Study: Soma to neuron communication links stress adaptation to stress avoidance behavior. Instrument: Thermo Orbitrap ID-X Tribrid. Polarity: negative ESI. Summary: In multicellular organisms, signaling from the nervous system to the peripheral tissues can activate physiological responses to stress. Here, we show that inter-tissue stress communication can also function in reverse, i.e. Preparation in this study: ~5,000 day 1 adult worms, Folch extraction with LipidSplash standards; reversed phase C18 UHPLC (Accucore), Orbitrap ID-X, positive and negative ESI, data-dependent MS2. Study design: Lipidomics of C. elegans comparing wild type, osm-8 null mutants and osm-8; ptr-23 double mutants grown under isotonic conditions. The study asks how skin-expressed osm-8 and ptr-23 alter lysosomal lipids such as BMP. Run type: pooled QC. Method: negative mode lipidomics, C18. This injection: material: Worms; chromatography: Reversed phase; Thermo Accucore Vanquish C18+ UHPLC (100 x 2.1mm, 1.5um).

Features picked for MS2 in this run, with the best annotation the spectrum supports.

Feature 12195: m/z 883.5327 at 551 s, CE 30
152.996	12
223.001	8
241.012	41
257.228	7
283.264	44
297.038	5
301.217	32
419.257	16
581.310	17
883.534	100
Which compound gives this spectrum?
Level 3: PI 18:0_20:5 | C47H81O13P | [M-H]-. Double-bond positions are not determined.
Peaks:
  152.996: C3H6O5P-
  223.001: C6H8O7P-
  241.012: C6H10O8P-
  257.228: C19H29-
  283.264: C18H35O2-
  297.038: C9H14O9P-
  301.217: C20H29O2-
  419.257: C21H40O6P-
  581.310: C27H50O11P-
  883.534: C47H80O13P- precursor

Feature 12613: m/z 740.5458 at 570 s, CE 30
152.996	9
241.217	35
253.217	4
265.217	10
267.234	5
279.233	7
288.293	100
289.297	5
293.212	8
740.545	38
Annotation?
Not annotated.

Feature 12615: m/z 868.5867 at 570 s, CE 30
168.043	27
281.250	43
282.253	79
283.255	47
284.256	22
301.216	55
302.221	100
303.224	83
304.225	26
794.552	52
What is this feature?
Unknown.

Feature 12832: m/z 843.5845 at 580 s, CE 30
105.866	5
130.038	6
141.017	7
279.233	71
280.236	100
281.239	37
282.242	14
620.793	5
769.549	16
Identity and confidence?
Unknown.

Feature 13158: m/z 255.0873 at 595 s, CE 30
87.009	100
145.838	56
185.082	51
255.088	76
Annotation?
Ion formula C12H15O6-; adduct and structure open. (p = 0.93).
Peaks:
  87.009: C3H3O3- loss of C9H12O3
  185.082: C9H13O4- loss of C3H2O2
  255.088: C12H15O6- precursor
